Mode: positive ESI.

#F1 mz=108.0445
strong (>30%): 55.018 [C3H3O+ (C3H3N lost)] 53.039 [C4H5+ (C2HNO lost)] 51.023 [C4H3+ (C2H3NO lost)]
medium (5-30%): 80.052 68.013 [C3H2NO+ (C3H4 lost)] 67.040 66.048 64.016 55.934 52.017 [C3H2N+ (C3H4O lost)]
Interpretation: Tentative composition C6H6NO+. Estimated probability 0.89. Observed at 0.4 min.

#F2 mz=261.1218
strong (>30%): 107.048 [C7H7O+] 91.056 [C7H7+] 70.064 [C4H8N+]
medium (5-30%): 154.072 136.075 [C8H10NO+] 119.050 [C8H7O+] 113.071 [C5H9N2O+] 108.051 98.060 [C5H8NO+] 96.043 [C5H6NO+]
Interpretation: Formula C14H16N2O3, ion [M+H]+. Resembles cyclo(tyrosyl-prolyl) (O=C1C(Cc2ccc(O)cc2)N=C(O)C2CCCN12) but not peak for peak; possibly an isomer. Observed at 1.0 min.

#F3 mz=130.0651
strong (>30%): 77.039 [C6H5+ (C3H3N lost)] 51.023 [C4H3+ (C5H5N lost)]
medium (5-30%): 78.045 58.066
weak (<5%): 117.061 103.058 102.048 75.022 63.023 52.025
Interpretation: Composition C9H8N+; not identified further. Estimated probability 1.00. Observed at 1.3 min.

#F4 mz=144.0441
strong (>30%): 89.038 [C7H5+ (C2HNO lost)] 63.023 [C5H3+ (C4H3NO lost)]
medium (5-30%): 117.054 116.049 [C8H6N+ (CO lost)] 90.043 58.063
weak (<5%): 115.042 79.051 77.040 65.039
Interpretation: Composition C9H6NO+; not identified further. Estimated probability 1.00. Observed at 1.8 min.

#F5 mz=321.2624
strong (>30%): 195.122 [C8H19O5+] 89.059
medium (5-30%): 321.261 [precursor] 196.127 177.108 133.088 107.070 [C4H11O3+] 71.086 [C5H11+] 69.072 62.061
Interpretation: Ion C17H37O5+, likely [M+H]+ of C17H36O5; structure open. Estimated probability 0.93. Observed at 2.3 min.
Candidates for C17H36O5 [M+H]+, with the chance of each: 2-[2-[2-(2-nonoxyethoxy)ethoxy]ethoxy]ethanol, CCCCCCCCCOCCOCCOCCOCCO 0.49; 2-[2-[2-[2-(7-methyloctoxy)ethoxy]ethoxy]ethoxy]ethanol, CC(C)CCCCCCOCCOCCOCCOCCO 0.04; 2-[2-[2-[2-(2-methyloctoxy)ethoxy]ethoxy]ethoxy]ethanol, CCCCCCC(C)COCCOCCOCCOCCO 0.04; 2-[2-[2-[2-(3-methyloctoxy)ethoxy]ethoxy]ethoxy]ethanol, CCCCCC(C)CCOCCOCCOCCOCCO 0.04; 2-[2-[2-[2-(6-methyloctoxy)ethoxy]ethoxy]ethoxy]ethanol, CCC(C)CCCCCOCCOCCOCCOCCO 0.03; something else 0.36

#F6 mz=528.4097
strong (>30%): 528.412 [precursor]
medium (5-30%): 512.386 511.384 [C26H55O9+ (NH3 lost)] 133.086 [C6H13O3+] 89.058 [C4H9O2+]
weak (<5%): 467.351 273.243 [C16H33O3+] 229.216 [C14H29O2+] 177.111 [C8H17O4+] 85.102 [C6H13+]
Interpretation: Ion C26H58NO9+, likely [M+NH4]+ of C26H54O9; structure open. Estimated probability 0.92. Observed at 2.3 min.
Candidates for C26H54O9 [M+NH4]+, with the chance of each: CCCCCCCCCCOCCOCCOCCOCCOCCOCCOCCOCCO 0.49; CC(C)CCCCCCCOCCOCCOCCOCCOCCOCCOCCOCCO 0.05; something else 0.46

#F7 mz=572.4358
strong (>30%): 177.111 [C8H17O4+] 133.084 [C6H13O3+] 89.059 [C4H9O2+]
medium (5-30%): 572.430 [precursor] 556.410 555.404 [C28H59O10+ (NH3 lost)] 265.168 229.214 [C14H29O2+] 85.098 73.065 [C4H9O+]
Interpretation: Ion C28H62NO10+, likely [M+NH4]+ of C28H58O10; structure open. Class: Organooxygen compounds. Estimated probability 0.94. Observed at 2.3 min.
Candidates for C28H58O10 [M+NH4]+, with the chance of each: CCCCCCCCCCOCCOCCOCCOCCOCCOCCOCCOCCOCCO 0.53; CC(C)CCCCCCCOCCOCCOCCOCCOCCOCCOCCOCCOCCO 0.04; something else 0.43

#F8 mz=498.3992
strong (>30%): 498.403 [precursor] 481.372 [C25H53O8+ (NH3 lost)]
medium (5-30%): 483.378 482.372 [C24H52NO8+ (CH4 lost)] 327.201 [C14H31O8+] 243.235 133.084 [C6H13O3+] 89.057 87.043 [C4H7O2+] 83.086 [C6H11+]
Interpretation: Composition C25H56NO8+; not identified further. Estimated probability 0.90. Observed at 2.5 min.

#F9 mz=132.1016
strong (>30%): 132.102 [precursor] 73.029 [C3H5O2+ (C3H9N lost)] 59.073 58.065 [C3H8N+ (C3H6O2 lost)]
medium (5-30%): 107.050 77.039 62.928 60.079
weak (<5%): 119.085 102.954
Interpretation: Composition C6H14NO2+; not identified further. Estimated probability 1.00. Observed at 4.1 min.
Candidates for C6H13NO2 [M+H]+, with the chance of each: Beta-alanine betaine, C[N+](C)(C)CCC(=O)[O-] 0.52; something else 0.48

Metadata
Organism or sample type: Antarctic bacteria
Acquired on: Agilent QTOF
Dataset: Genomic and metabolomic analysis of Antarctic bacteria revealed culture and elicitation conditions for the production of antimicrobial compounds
Keywords: Metabolome, Antarctic, Bacteria
